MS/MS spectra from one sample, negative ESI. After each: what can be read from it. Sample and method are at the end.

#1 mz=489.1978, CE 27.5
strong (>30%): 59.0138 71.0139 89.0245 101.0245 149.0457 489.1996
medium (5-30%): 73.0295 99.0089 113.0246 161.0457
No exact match. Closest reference: Darendoside A, OCC1OC(OCCc2ccc(O)cc2)C(OC2OCC(O)(CO)C2O)C(O)C1O ([M-H]- 431.1559), shifted by +58.0419 (+C3H6O). Formula C22H34O12, [M-H]-. Treat the relationship as a lead only.
Peak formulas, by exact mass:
- 59.0138 C2H3O2-
- 71.0139 C3H3O2-
- 73.0295 C3H5O2-
- 89.0245 C3H5O3-
- 99.0089 C4H3O3-
- 101.0245 C4H5O3-
- 113.0246 C5H5O3-
- 149.0457 C5H9O5-
- 161.0457 C6H9O5-
- 489.1996 precursor

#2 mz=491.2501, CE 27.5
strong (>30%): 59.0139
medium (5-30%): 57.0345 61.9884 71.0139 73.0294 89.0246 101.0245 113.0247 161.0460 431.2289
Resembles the [M-H]- spectrum of Geranyl 6-O-alpha-L-arabinofuranosyl-beta-D-glucopyranoside (CC(C)=CCCC(C)=CCOC1OC(COC2OC(CO)C(O)C2O)C(O)C(O)C1O, m/z 447.2236); the precursor differs by +C2H4O. Likely C23H40O11, observed as [M-H]-. The link is tentative.
Peak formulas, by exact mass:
- 57.0345 C3H5O-
- 59.0139 C2H3O2-
- 71.0139 C3H3O2-
- 73.0294 C3H5O2-
- 89.0246 C3H5O3-
- 101.0245 C4H5O3-
- 113.0247 C5H5O3-

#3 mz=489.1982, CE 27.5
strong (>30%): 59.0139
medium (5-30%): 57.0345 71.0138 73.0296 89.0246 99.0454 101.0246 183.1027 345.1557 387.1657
The ion is C22H33O12-.
Peak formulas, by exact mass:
- 57.0345 C3H5O-
- 59.0139 C2H3O2-
- 71.0138 C3H3O2-
- 73.0296 C3H5O2-
- 89.0246 C3H5O3-
- 99.0454 C5H7O2-
- 101.0246 C4H5O3-
- 183.1027 C10H15O3-
- 345.1557 C16H25O8-
- 387.1657 C18H27O9-

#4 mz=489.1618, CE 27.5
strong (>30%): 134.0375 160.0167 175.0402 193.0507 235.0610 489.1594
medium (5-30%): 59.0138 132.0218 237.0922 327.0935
The ion is C21H29O13-.
Peak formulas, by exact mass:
- 59.0138 C2H3O2-
- 134.0375 C8H6O2-•
- 175.0402 C10H7O3-
- 193.0507 C10H9O4-
- 235.0610 C12H11O5-
- 237.0922 C16H13O2-
- 327.0935 C11H19O11-
- 489.1594 precursor

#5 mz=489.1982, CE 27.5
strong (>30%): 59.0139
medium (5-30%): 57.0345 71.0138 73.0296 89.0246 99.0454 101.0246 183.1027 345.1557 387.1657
The ion is C22H33O12-.
Peak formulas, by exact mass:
- 57.0345 C3H5O-
- 59.0139 C2H3O2-
- 71.0138 C3H3O2-
- 73.0296 C3H5O2-
- 89.0246 C3H5O3-
- 99.0454 C5H7O2-
- 101.0246 C4H5O3-
- 183.1027 C10H15O3-
- 345.1557 C16H25O8-
- 387.1657 C18H27O9-

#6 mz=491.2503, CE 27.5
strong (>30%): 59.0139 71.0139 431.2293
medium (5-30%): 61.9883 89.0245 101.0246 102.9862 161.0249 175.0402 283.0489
The ion is C23H39O11-.
Peak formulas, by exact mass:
- 59.0139 C2H3O2-
- 71.0139 C3H3O2-
- 89.0245 C3H5O3-
- 101.0246 C4H5O3-
- 161.0249 C9H5O3-
- 175.0402 C10H7O3-
- 431.2293 C21H35O9- loss of C2H4O2

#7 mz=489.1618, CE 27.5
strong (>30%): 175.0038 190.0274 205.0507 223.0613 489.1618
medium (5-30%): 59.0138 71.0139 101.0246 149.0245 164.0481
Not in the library, but it fragments like Sibiricose A1 (COc1cc(C=CC(=O)OCC2OC(OC3(CO)OC(CO)C(O)C3O)C(O)C(O)C2O)cc(OC)c1O) offset by -58.0055 = -C2H2O2. Ion C21H29O13-, neutral C21H30O13. Treat the relationship as a lead only.
Peak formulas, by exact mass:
- 59.0138 C2H3O2-
- 71.0139 C3H3O2-
- 101.0246 C4H5O3-
- 149.0245 C8H5O3-
- 164.0481 C9H8O3-•
- 190.0274 C10H6O4-•
- 205.0507 C11H9O4-
- 223.0613 C11H11O5-
- 489.1618 precursor

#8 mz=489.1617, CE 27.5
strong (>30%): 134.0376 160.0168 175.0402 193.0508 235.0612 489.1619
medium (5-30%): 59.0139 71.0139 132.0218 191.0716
The ion is C21H29O13-.
Peak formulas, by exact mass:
- 59.0139 C2H3O2-
- 71.0139 C3H3O2-
- 134.0376 C8H6O2-•
- 175.0402 C10H7O3-
- 191.0716 C11H11O3-
- 193.0508 C10H9O4-
- 235.0612 C12H11O5-
- 489.1619 precursor

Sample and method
Source given for the study: Aconitum carmichaelii
MS platform: Q Exactive
Study: Reference metabolome of Aconitum carmichaelii, several tissues, redundant spectra removed
